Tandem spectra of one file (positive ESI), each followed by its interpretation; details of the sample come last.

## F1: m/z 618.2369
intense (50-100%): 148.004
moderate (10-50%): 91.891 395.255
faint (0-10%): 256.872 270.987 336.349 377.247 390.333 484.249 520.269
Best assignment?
Likely formula C26H45NO10S2 ([M+Na]+, ion C26H45NNaO10S2+). Likely class: Steroids and steroid derivatives. Estimated probability 0.93. tR 3.5 min.
Chance of each structure for C26H45NO10S2 [M+Na]+: 3-Sulfocholyltaurine, CC(CCC(=O)NCCS(=O)(=O)O)C1CCC2C3C(O)CC4CC(OS(=O)(=O)O)CCC4(C)C3CC(O)C12C (0.09); CC(CCC(=O)NCCS(=O)(=O)O)C1CCC2C3C(OS(=O)(=O)O)C(O)C4CC(O)CCC4(C)C3CCC12C (0.05); CC(CCC(=O)NCCS(=O)(=O)O)C1CCC2C3C(OS(=O)(=O)O)CC4CC(O)CCC4(C)C3CC(O)C12C (0.03); not listed (0.83)
Annotated peaks: 520.269 C26H43NNaO6S+ loss of H2O4S

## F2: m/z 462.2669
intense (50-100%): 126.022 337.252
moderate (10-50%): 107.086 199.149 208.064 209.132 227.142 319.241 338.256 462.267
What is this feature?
Level 3: related to the [M+H-H2O]+ ion of a known compound, CC(CCC(=O)NCCS(=O)(=O)O)C1CCC2C3CCC4CCCCC4(C)C3CC(O)C12C, with -H4 (-4.0313 Da). That gives C26H40NO4S+. Treat the relationship as a lead only. tR 3.7 min.
Annotated peaks: 462.267 precursor; 337.252 C24H33O+; 227.142 C16H19O+; 209.132 C16H17+; 208.064 C7H14NO4S+; 199.149 C15H19+; 126.022 C2H8NO3S+; 107.086 C8H11+

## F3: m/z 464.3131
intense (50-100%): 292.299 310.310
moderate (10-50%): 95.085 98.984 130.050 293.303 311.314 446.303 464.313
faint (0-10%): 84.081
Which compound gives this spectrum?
Likely formula C23H46NO6P ([M+H]+, ion C23H47NO6P+). Likely class: Glycerophospholipids. Estimated probability 0.96. tR 5.5 min.
Chance of each structure for C23H46NO6P [M+H]+: CCCCCC=CCC=CCCCCCCCCNCCOP(=O)(O)OCC(O)CO (in silico) (0.13); not listed (0.87)
Annotated peaks: 464.313 precursor; 446.303 C23H45NO5P+ loss of H2O; 310.310 C20H40NO+; 292.299 C20H38N+; 130.050 C5H8NO3+; 98.984 H4O4P+; 95.085 C7H11+; 84.081 C5H10N+

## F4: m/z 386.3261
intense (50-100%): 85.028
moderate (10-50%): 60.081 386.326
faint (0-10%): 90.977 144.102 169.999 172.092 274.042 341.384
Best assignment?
The ion is C22H44NO4+. Likely class: Fatty Acyls. Estimated probability 0.98. tR 5.2 min.
Annotated peaks: 386.326 precursor; 144.102 C7H14NO2+; 85.028 C4H5O2+; 60.081 C3H10N+

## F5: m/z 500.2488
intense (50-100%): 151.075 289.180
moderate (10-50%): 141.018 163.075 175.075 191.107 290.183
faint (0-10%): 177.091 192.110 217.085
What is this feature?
Likely formula C24H34O10 ([M+NH4]+, ion C24H38NO10+). Estimated probability 0.95. tR 3.8 min.
Annotated peaks: 289.180 C18H25O3+; 217.085 C13H13O3+; 191.107 C12H15O2+; 177.091 C11H13O2+; 175.075 C11H11O2+; 163.075 C10H11O2+; 151.075 C9H11O2+; 141.018 C6H5O4+

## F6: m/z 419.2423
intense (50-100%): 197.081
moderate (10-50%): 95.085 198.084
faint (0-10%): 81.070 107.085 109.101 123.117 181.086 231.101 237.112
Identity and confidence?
The ion is C24H35O6+. Likely class: Prenol lipids. Estimated probability 0.99. tR 5.7 min.
Annotated peaks: 237.112 C13H17O4+; 231.101 C14H15O3+; 197.081 C10H13O4+; 181.086 C10H13O3+; 123.117 C9H15+; 109.101 C8H13+; 107.085 C8H11+; 95.085 C7H11+; 81.070 C6H9+

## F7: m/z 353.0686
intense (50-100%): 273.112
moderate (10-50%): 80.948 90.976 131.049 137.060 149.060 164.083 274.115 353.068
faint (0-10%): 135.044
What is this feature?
Likely formula C16H16O7S ([M+H]+, ion C16H17O7S+). Likely class: Stilbenes. Estimated probability 0.97. tR 4.2 min.
Annotated peaks: 353.068 precursor; 273.112 C16H17O4+ loss of SO3; 164.083 C10H12O2+•; 149.060 C9H9O2+; 137.060 C8H9O2+; 135.044 C8H7O2+; 131.049 C9H7O+

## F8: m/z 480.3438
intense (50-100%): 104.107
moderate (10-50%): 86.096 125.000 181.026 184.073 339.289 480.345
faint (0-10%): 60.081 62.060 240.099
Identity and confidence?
Likely formula C24H50NO6P ([M+H]+, ion C24H51NO6P+). Likely class: Glycerophospholipids. Estimated probability 0.92. tR 5.5 min.
Annotated peaks: 480.345 precursor; 339.289 C21H39O3+; 240.099 C8H19NO5P+; 184.073 C5H15NO4P+; 181.026 C5H10O5P+; 125.000 C2H6O4P+; 104.107 C5H14NO+; 86.096 C5H12N+; 62.060 C2H8NO+; 60.081 C3H10N+

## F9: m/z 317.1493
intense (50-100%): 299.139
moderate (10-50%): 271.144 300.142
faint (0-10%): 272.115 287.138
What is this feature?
Ion formula probably C17H21N2O4+. Estimated probability 0.53. tR 3.6 min.
Annotated peaks: 299.139 C17H19N2O3+ loss of H2O; 287.138 C16H19N2O3+ loss of CH2O; 271.144 C16H19N2O2+ loss of CH2O2

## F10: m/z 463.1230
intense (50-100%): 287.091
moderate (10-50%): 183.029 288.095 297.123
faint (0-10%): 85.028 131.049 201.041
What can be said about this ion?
The ion is C22H23O11+. Likely class: Flavonoids. Estimated probability 1.00. tR 3.5 min.
Annotated peaks: 287.091 C16H15O5+; 183.029 C8H7O5+; 131.049 C9H7O+; 85.028 C4H5O2+

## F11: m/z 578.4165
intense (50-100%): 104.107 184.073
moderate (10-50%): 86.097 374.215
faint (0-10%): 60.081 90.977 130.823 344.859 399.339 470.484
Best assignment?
Fragments are those of a lysophosphatidylcholine. Mass fits LPC 22:1, C30H60NO7P, as [M+H]+. The chain is known only by its carbons and double bonds. tR 6.5 min.
Annotated peaks: 184.073 C5H15NO4P+; 104.107 C5H14NO+; 86.097 C5H12N+; 60.081 C3H10N+

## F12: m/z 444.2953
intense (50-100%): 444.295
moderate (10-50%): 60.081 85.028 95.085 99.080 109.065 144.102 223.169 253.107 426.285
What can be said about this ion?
Likely formula C23H41NO7 ([M+H]+, ion C23H42NO7+). Estimated probability 0.70. tR 3.4 min.
Annotated peaks: 444.295 precursor; 426.285 C23H40NO6+ loss of H2O; 223.169 C14H23O2+; 144.102 C7H14NO2+; 109.065 C7H9O+; 99.080 C6H11O+; 95.085 C7H11+; 85.028 C4H5O2+; 60.081 C3H10N+

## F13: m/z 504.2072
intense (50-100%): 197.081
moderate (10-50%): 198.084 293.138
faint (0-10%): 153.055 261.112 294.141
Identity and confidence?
Likely formula C22H30O12 ([M+NH4]+, ion C22H34NO12+). Estimated probability 0.98. tR 3.1 min.
Annotated peaks: 293.138 C16H21O5+; 261.112 C15H17O4+; 197.081 C10H13O4+; 153.055 C8H9O3+

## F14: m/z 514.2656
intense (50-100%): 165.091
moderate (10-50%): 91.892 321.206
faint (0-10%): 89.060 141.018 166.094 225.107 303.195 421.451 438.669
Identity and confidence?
Likely formula C25H36O10 ([M+NH4]+, ion C25H40NO10+). Likely class: Organooxygen compounds. Estimated probability 0.96. tR 3.9 min.
Chance of each structure for C25H36O10 [M+NH4]+: alpha-CMBHC glucuronide, Cc1c(C)c2c(c(C)c1OC1OC(C(=O)O)C(O)C(O)C1O)CCC(C)(CCCC(C)C(=O)O)O2 (0.16); not listed (0.84)
Annotated peaks: 321.206 C19H29O4+; 303.195 C19H27O3+; 165.091 C10H13O2+; 141.018 C6H5O4+; 89.060 C4H9O2+

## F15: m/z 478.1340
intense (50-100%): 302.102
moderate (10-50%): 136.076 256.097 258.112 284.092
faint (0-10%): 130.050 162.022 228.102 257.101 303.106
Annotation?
The ion is C22H24NO11+. Estimated probability 0.94. tR 3.0 min.
Annotated peaks: 302.102 C16H16NO5+; 284.092 C16H14NO4+; 258.112 C15H16NO3+; 256.097 C15H14NO3+; 228.102 C14H14NO2+; 136.076 C8H10NO+; 130.050 C5H8NO3+

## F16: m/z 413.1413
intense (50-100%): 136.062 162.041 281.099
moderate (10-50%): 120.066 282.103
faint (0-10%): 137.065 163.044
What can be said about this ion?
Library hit: N6-Threonylcarbamoyladenosine; C15H20N6O8; [M+H]+; CC(O)C(NC(=O)Nc1ncnc2c1ncn2C1OC(CO)C(O)C1O)C(=O)O. Class: Nucleosides, nucleotides, and analogues / Purine nucleosides. tR 2.1 min.
Annotated peaks: 281.099 C10H13N6O4+ (*n1cnc2c(NC(=O)NC(C(=O)O)C(C)O)ncnc21); 162.041 C6H4N5O+; 136.062 C5H6N5+ protonated adenine; 120.066 C4H10NO3+ (*NC(C(=O)O)C(C)O)

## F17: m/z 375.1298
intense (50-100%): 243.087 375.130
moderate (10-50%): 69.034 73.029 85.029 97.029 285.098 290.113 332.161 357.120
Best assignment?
Likely formula C17H18N4O6 ([M+H]+, ion C17H19N4O6+). Likely class: Pteridines and derivatives. Estimated probability 0.96. tR 2.5 min.
Chance of each structure for C17H18N4O6 [M+H]+: Vitamin B2 aldehyde, Cc1cc2nc3c(=O)[nH]c(=O)nc-3n(CC(O)C(O)C(O)C=O)c2cc1C (0.38); Cc1cc2nc3c(=O)[nH]c(=O)nc-3n(CC3OC(O)C(O)C3O)c2cc1C (0.11); Cc1cc2nc3c(=O)[nH]c(=O)nc-3n(C3OCC(O)C(O)C3O)c2cc1C (0.04); 1-(a-ribofuranosyl)-lumichrome, Cc1cc2nc3c(=O)[nH]c(=O)n(C4OC(CO)C(O)C4O)c3nc2cc1C (0.03); not listed (0.44)
Annotated peaks: 375.130 precursor; 357.120 C17H17N4O5+ loss of H2O; 290.113 C14H16N3O4+ loss of C3H3NO2; 285.098 C14H13N4O3+ loss of C3H6O3; 243.087 C12H11N4O2+; 97.029 C5H5O2+; 85.029 C4H5O2+; 73.029 C3H5O2+; 69.034 C4H5O+

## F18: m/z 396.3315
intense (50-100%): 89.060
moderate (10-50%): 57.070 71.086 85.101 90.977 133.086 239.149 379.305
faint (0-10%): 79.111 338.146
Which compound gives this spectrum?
Likely formula C20H42O6 ([M+NH4]+, ion C20H46NO6+). Likely class: Organooxygen compounds. Estimated probability 0.95. tR 5.4 min.
Chance of each structure for C20H42O6 [M+NH4]+: 2-[2-[2-[2-(2-decoxyethoxy)ethoxy]ethoxy]ethoxy]ethanol, CCCCCCCCCCOCCOCCOCCOCCOCCO (0.52); CCCCC(C)CCCCOCCOCCOCCOCCOCCO (0.06); CCCCCCC(C)CCOCCOCCOCCOCCOCCO (0.05); CC(C)CCCCCCCOCCOCCOCCOCCOCCO (0.04); CCCCCC(C)CCCOCCOCCOCCOCCOCCO (0.04); not listed (0.29)
Annotated peaks: 379.305 C20H43O6+ loss of NH3; 239.149 C10H23O6+; 133.086 C6H13O3+; 89.060 C4H9O2+; 85.101 C6H13+; 71.086 C5H11+; 57.070 C4H9+

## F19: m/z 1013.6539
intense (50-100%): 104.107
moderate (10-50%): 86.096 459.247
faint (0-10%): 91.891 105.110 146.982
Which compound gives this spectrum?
The ion is C48H100N2NaO14P2+. Likely class: Glycerophospholipids. Estimated probability 0.99. tR 5.3 min.
Annotated peaks: 146.982 C2H5NaO4P+; 104.107 C5H14NO+; 86.096 C5H12N+

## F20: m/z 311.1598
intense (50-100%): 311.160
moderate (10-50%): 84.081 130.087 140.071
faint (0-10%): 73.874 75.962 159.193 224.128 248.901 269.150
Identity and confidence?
The ion is C15H23N2O5+. Likely class: Carboxylic acids and derivatives. Estimated probability 0.98. tR 1.1 min.
Annotated peaks: 311.160 precursor; 269.150 C13H21N2O4+ loss of C2H2O; 224.128 C12H18NO3+ loss of C3H5NO2; 140.071 C7H10NO2+; 130.087 C6H12NO2+; 84.081 C5H10N+

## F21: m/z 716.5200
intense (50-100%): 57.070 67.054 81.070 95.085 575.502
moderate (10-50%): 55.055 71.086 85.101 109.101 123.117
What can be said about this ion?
The ion is C39H75NO8P+. Likely class: Glycerophospholipids. Estimated probability 1.00. tR 6.9 min.
Annotated peaks: 575.502 C37H67O4+; 123.117 C9H15+; 109.101 C8H13+; 95.085 C7H11+; 85.101 C6H13+; 81.070 C6H9+; 71.086 C5H11+; 67.054 C5H7+; 57.070 C4H9+; 55.055 C4H7+

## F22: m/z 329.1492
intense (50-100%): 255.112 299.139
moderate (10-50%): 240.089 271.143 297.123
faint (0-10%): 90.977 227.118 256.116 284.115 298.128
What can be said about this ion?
Ion formula probably C18H21N2O4+. Estimated probability 0.59. tR 3.8 min.
Annotated peaks: 299.139 C17H19N2O3+ loss of CH2O; 297.123 C17H17N2O3+ loss of CH4O; 271.143 C16H19N2O2+ loss of C2H2O2; 255.112 C15H15N2O2+ loss of C3H6O2; 240.089 C14H12N2O2+•; 227.118 C14H15N2O+

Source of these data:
Source: Mus sp.
Acquired on: Q Exactive
Material: large intestine lumen contents
Title: Mice GI lumen contents
